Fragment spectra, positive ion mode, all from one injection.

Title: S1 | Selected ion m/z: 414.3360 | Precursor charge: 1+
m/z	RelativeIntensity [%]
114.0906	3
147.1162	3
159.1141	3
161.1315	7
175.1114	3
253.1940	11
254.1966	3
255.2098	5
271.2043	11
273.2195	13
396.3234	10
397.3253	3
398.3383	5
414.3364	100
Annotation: Composition C27H44NO2+; not identified further. Class: Steroids and steroid derivatives. Confidence 1.00. RT = 210 s.
Peak formulas, by exact mass: 114.0906 C6H12NO+; 161.1315 C12H17+; 175.1114 C12H15O+; 253.1940 C19H25+; 255.2098 C19H27+; 271.2043 C19H27O+; 273.2195 C19H29O+; 396.3234 C27H42NO+; 414.3364 precursor

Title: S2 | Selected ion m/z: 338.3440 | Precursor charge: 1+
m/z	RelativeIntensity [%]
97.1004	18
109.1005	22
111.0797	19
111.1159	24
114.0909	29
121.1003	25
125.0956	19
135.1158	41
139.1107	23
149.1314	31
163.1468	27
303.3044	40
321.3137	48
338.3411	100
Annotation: [M+H]+ of FA 22:1 amide, C22H43NO. Confidence 0.98. RT = 515 s.
Peak formulas, by exact mass: 97.1004 C7H13+; 109.1005 C8H13+; 111.0797 C7H11O+; 111.1159 C8H15+; 114.0909 C6H12NO+; 121.1003 C9H13+; 125.0956 C8H13O+; 135.1158 C10H15+; 139.1107 C9H15O+; 149.1314 C11H17+; 163.1468 C12H19+; 303.3044 C22H39+; 321.3137 C22H41O+; 338.3411 precursor

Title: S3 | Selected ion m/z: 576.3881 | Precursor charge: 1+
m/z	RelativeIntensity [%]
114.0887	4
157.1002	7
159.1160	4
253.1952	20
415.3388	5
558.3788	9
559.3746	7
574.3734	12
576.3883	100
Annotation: Composition C33H54NO7+; not identified further. Confidence 0.97. RT = 198 s.
Peak formulas, by exact mass: 157.1002 C12H13+; 159.1160 C12H15+; 253.1952 C19H25+; 558.3788 C33H52NO6+; 576.3883 precursor

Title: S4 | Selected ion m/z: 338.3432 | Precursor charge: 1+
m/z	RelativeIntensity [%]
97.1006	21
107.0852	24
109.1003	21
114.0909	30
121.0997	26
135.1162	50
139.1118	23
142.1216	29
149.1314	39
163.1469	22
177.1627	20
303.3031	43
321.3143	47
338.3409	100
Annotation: [M+H]+ of FA 22:1 amide, C22H43NO. Confidence 0.98. RT = 517 s.
Peak formulas, by exact mass: 97.1006 C7H13+; 107.0852 C8H11+; 109.1003 C8H13+; 114.0909 C6H12NO+; 135.1162 C10H15+; 139.1118 C9H15O+; 142.1216 C8H16NO+; 149.1314 C11H17+; 163.1469 C12H19+; 177.1627 C13H21+; 303.3031 C22H39+; 321.3143 C22H41O+; 338.3409 precursor

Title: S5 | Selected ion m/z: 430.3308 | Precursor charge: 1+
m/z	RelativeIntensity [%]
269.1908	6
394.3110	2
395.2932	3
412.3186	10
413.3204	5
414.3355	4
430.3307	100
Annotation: Composition C27H44NO3+; not identified further. Confidence 0.97. RT = 186 s.
Peak formulas, by exact mass: 269.1908 C19H25O+; 394.3110 C27H40NO+; 395.2932 C27H39O2+; 412.3186 C27H42NO2+; 430.3307 precursor

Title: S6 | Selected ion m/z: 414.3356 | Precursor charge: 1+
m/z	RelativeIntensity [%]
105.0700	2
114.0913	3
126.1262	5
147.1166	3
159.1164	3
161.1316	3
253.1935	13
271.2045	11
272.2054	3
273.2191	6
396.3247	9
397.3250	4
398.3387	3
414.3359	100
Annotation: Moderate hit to Solasodine, CC1CCC2(NC1)OC1CC3C4CC=C5CC(O)CCC5(C)C4CCC3(C)C1C2C; C27H43NO2 as [M+H]+. The formula is firmer than the structure. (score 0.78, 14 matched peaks). RT = 213 s.
Peak formulas, by exact mass: 159.1164 C12H15+; 253.1935 C19H25+; 271.2045 C19H27O+; 396.3247 C27H42NO+; 414.3359 precursor

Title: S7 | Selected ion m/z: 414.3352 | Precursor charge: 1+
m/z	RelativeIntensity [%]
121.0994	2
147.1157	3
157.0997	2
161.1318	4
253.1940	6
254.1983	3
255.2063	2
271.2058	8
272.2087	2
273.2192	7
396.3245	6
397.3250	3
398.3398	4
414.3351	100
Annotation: C27H43NO2, [M+H]+: Solasodine or an isomer (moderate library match). CC1CCC2(NC1)OC1CC3C4CC=C5CC(O)CCC5(C)C4CCC3(C)C1C2C. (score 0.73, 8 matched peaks). RT = 215 s.
Peak formulas, by exact mass: 253.1940 C19H25+; 271.2058 C19H27O+; 396.3245 C27H42NO+; 414.3351 precursor

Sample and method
Source: Solanum umbelliferum
Acquired on: maXis
Preparation in this study: Tissue extracted in 2:2:1 ethyl acetate:methanol:water with bead beating, dried, resuspended in 9:1 methanol:water; C18 Kinetex UHPLC, water/acetonitrile formic acid gradient, Bruker maXis QTOF ESI positive DDA.
Sample: material: flower; method: maXis QTOF, C18, positive mode
Data set: 3D Nightshade MaXis
